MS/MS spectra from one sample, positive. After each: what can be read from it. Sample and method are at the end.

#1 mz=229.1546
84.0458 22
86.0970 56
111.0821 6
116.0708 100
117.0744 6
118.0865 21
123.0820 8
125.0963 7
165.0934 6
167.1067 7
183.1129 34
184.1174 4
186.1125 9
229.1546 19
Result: Ion C11H21N2O3+, likely [M+H]+ of C11H20N2O3; structure open. Observed at 77 s.
Ranked candidates for C11H20N2O3 [M+H]+: Leucylproline, CC(C)CC(N)C(=O)N1CCCC1C(=O)O 7%; H-Ile-Pro-OH, CCC(C)C(N)C(=O)N1CCCC1C(=O)O 4%; not listed 89%

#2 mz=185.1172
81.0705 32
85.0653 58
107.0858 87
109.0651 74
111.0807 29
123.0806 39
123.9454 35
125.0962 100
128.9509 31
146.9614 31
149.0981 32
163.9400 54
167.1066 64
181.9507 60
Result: Ion formula C10H17O3+; adduct and structure open. Observed at 80 s.

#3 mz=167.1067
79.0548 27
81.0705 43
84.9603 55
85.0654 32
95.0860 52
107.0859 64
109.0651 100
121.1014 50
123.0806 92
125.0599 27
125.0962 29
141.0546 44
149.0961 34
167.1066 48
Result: Level 4: C10H15O2+. Observed at 89 s.

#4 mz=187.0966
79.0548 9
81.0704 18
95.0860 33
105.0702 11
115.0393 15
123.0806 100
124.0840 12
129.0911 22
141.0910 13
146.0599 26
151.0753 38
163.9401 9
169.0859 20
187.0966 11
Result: Ion formula C9H15O4+; adduct and structure open. Observed at 91 s.

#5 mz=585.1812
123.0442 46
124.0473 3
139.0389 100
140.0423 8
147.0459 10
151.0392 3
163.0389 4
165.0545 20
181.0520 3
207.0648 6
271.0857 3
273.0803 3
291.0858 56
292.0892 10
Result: Ion formula C26H33O15+; adduct and structure open. Observed at 92 s.

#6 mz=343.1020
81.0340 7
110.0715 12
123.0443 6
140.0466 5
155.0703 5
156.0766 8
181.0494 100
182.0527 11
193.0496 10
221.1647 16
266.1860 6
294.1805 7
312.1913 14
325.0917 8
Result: Ion formula C15H19O9+; adduct and structure open. Observed at 95 s.
Ranked candidates for C15H20O10 [M+H-H2O]+: COc1cc(C(=O)OCC2OC(O)C(O)C(O)C2O)cc(OC)c1O 30%; Benzoic acid + 1O, 2MeO, O-Hex, COc1cc(C(=O)OC2OC(CO)C(O)C(O)C2O)cc(OC)c1O 17%; COc1cc(C(=O)OC2C(O)OC(CO)C(O)C2O)cc(OC)c1O 4%; not listed 49%

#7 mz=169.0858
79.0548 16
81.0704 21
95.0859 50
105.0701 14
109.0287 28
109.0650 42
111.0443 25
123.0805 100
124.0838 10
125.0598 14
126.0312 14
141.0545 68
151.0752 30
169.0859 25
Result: Ion formula C9H13O3+; adduct and structure open. Observed at 96 s.

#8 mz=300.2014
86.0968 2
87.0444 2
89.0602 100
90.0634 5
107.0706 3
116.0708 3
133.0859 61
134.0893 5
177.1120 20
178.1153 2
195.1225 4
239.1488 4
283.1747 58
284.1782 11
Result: C12H26O7, seen as [M+NH4]+; assigned to Hexaethylene glycol, OCCOCCOCCOCCOCCOCCO. Likely class: Organooxygen compounds. Observed at 96 s.
Ranked candidates for C12H26O7 [M+NH4]+: Hexaethylene glycol, OCCOCCOCCOCCOCCOCCO 94%; not listed 6%

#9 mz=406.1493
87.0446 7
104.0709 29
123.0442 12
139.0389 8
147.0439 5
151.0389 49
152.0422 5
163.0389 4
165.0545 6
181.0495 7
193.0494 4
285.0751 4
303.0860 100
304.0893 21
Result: Ion C20H24NO8+, likely [M+H]+ of C20H23NO8; structure open. Observed at 97 s.
Ranked candidates for C20H23NO8 [M+H]+: O=C(O)CCCNCc1c(O)cc(O)c2c1OC(c1ccc(O)c(O)c1)C(O)C2 (in silico) 20%; not listed 80%

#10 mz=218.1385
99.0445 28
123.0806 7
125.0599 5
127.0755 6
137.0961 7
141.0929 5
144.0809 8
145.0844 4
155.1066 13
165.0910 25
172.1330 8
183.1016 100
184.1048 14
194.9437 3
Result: Ion formula C10H20NO4+; adduct and structure open. Observed at 97 s.

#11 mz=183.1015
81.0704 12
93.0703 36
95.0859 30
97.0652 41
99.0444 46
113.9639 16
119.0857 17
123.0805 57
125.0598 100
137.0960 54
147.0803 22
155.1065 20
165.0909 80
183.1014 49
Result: Ion formula C10H15O3+; adduct and structure open. Observed at 98 s.

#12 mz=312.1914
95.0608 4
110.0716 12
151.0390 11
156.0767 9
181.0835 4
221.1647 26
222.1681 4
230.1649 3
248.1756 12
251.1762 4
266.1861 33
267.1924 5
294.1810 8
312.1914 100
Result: Ion C15H26N3O4+, likely [M+H]+ of C15H25N3O4; structure open. Observed at 98 s.

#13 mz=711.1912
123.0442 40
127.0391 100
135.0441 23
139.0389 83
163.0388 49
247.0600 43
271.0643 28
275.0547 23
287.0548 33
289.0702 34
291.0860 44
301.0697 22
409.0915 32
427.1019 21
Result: Ion C35H35O16+, likely [M+H]+ of C35H34O16; structure open. Observed at 99 s.
Ranked candidates for C35H34O16 [M+H]+: Oc1cc(O)c2c(c1)OC(c1ccc(O)c(O)c1)C(OC1OCC(O)C(O)C1O)C2c1c(O)cc(O)c2c1OC(c1ccc(O)c(O)c1)C(O)C2 (in silico) 16%; Oc1cc(O)c2c(c1)OC(c1ccc(O)c(O)c1)C(O)C2c1c(OC2OCC(O)C(O)C2O)cc(O)c2c1OC(c1ccc(O)c(O)c1)C(O)C2 6%; not listed 78%

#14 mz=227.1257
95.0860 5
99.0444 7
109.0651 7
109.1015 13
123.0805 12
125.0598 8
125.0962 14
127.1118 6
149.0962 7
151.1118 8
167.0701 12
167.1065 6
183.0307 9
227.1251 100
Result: Ion formula C10H20NaO4+; adduct and structure open. May be an in-source fragment. Observed at 100 s.

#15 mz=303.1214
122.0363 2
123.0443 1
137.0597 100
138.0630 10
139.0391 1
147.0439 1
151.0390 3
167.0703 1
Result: Ion C17H19O5+, likely [M+H]+ of C17H18O5; structure open. Observed at 102 s.

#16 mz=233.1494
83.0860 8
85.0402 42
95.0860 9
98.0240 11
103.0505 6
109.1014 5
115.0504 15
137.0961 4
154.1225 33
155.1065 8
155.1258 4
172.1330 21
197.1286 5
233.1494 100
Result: Ion formula C10H21N2O4+; adduct and structure open. Observed at 103 s.

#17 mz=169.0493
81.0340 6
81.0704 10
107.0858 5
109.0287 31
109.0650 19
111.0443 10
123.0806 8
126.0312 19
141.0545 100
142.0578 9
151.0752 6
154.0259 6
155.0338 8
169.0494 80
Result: Ion formula C8H9O4+; adduct and structure open. Observed at 103 s.

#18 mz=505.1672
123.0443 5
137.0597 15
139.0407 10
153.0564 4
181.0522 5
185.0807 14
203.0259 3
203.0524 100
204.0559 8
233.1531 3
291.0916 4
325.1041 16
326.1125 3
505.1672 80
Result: [M+Na]+ of C23H30O11. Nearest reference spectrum Hovetrichoside A, COc1cc(C(CO)C(OC2OC(CO)C(O)C(O)C2O)c2ccc(O)c(OC)c2)ccc1O; the fit is partial, so an isomer is as likely. Observed at 105 s.

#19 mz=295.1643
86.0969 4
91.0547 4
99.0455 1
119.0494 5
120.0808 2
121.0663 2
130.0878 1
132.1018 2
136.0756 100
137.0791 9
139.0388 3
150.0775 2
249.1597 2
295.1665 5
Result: C15H22N2O4, seen as [M+H]+. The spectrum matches H-Tyr-Leu-OH, CC(C)CC(NC(=O)C(N)Cc1ccc(O)cc1)C(=O)O (MSI level 2). The isomer H-Tyr-Ile-OH (CCC(C)C(NC(=O)C(N)Cc1ccc(O)cc1)C(=O)O) fits about as well. Observed at 105 s.

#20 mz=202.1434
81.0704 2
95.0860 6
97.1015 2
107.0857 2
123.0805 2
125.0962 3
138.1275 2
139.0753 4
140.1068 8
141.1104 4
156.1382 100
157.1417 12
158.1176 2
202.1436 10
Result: Ion C10H20NO3+, likely [M+H]+ of C10H19NO3; structure open. Observed at 106 s.

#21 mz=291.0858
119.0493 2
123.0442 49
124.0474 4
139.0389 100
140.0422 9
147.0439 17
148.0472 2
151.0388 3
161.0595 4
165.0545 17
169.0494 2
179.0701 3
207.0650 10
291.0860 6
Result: Level 2: epicatechin | C15H14O6 | [M+H]+ | Oc1cc(O)c2c(c1)OC(c1ccc(O)c(O)c1)C(O)C2 The isomer 3`,4,4`,5,7-Pentahydroxyflavan (Oc1cc(O)c2c(c1)OC(c1ccc(O)c(O)c1)CC2O) fits about as well. Observed at 106 s.

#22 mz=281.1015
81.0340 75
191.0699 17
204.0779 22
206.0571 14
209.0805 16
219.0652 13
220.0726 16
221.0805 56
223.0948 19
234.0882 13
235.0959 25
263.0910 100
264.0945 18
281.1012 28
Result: Ion formula C14H17O6+; adduct and structure open. Observed at 107 s.

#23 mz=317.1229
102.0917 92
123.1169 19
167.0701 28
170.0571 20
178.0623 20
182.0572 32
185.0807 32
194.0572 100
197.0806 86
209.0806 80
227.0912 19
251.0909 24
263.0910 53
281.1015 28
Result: Ion C14H21O8+, likely [M+H]+ of C14H20O8; structure open. Observed at 108 s.

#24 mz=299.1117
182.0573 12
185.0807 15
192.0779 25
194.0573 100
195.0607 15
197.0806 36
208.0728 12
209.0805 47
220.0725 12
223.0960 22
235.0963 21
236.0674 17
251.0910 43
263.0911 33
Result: Ion C14H19O7+, likely [M+H]+ of C14H18O7; structure open. Observed at 108 s.

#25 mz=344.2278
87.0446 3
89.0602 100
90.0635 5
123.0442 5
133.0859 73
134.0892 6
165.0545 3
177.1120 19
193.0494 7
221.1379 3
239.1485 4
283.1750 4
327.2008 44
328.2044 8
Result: C14H30O8, seen as [M+NH4]+; assigned to heptaethylene glycol, OCCOCCOCCOCCOCCOCCOCCO. Observed at 109 s.
Ranked candidates for C14H30O8 [M+NH4]+: heptaethylene glycol, OCCOCCOCCOCCOCCOCCOCCO 95%; not listed 5%

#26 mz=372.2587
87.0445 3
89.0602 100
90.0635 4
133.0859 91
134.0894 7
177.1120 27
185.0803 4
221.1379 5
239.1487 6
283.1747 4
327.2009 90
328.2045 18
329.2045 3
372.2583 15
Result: Ion C16H38NO8+, likely [M+NH4]+ of C16H34O8; structure open. Observed at 109 s.
Ranked candidates for C16H34O8 [M+NH4]+: CCOCCOCCOCCOCCOCCOCCOCCO 20%; not listed 80%

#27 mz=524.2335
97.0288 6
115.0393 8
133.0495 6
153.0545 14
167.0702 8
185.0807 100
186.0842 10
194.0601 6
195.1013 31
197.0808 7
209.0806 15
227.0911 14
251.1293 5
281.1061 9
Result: Level 3: related to the [M+NH4]+ ion of Kelampayoside A, COc1cc(OC2OC(COC3OCC(O)(CO)C3O)C(O)C(O)C2O)cc(OC)c1OC, with +C2H4 (+28.0313 Da). 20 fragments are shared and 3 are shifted. Ion C22H38NO13+, neutral C22H34O13. The link is tentative. Observed at 109 s.

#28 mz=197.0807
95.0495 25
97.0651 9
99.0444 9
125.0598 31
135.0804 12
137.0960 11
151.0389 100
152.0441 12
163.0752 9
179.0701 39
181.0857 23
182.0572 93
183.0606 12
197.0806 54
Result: Ion formula C10H13O4+; adduct and structure open. Observed at 110 s.

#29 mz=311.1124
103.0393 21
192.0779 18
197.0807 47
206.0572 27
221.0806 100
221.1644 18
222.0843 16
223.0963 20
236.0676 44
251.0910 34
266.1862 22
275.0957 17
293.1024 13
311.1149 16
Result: Best ion formula, uncertain: C15H19O7+. Observed at 110 s.

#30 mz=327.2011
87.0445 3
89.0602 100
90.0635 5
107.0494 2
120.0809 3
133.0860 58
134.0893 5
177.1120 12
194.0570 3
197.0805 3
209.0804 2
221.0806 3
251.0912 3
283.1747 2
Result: C14H30O8, seen as [M+H]+; assigned to heptaethylene glycol, OCCOCCOCCOCCOCCOCCOCCO. Observed at 111 s.
Ranked candidates for C14H30O8 [M+H]+: heptaethylene glycol, OCCOCCOCCOCCOCCOCCOCCO 95%; not listed 5%

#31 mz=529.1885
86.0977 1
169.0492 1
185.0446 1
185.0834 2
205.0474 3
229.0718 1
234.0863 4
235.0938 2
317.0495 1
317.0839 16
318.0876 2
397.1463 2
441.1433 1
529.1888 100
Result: Ion C22H34NaO13+, likely [M+Na]+ of C22H34O13; structure open. Observed at 112 s.

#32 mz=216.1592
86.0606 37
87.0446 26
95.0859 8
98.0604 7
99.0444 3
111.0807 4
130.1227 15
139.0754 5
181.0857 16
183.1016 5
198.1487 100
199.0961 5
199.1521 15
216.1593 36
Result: Ion C11H22NO3+, likely [M+H]+ of C11H21NO3; structure open. Observed at 113 s.

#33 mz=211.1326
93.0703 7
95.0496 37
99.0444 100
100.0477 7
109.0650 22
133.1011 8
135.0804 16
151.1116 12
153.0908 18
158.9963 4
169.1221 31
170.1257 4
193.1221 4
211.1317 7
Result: Ion formula C12H19O3+; adduct and structure open. Observed at 115 s.

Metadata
Listed for the study as a whole: Homo sapiens, environmental samples
Acquired on: Orbitrap (Q-Exactive)
Preparation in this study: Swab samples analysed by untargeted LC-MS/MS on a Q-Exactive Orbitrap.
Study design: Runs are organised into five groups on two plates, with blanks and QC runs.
Sample: material: swab
MassIVE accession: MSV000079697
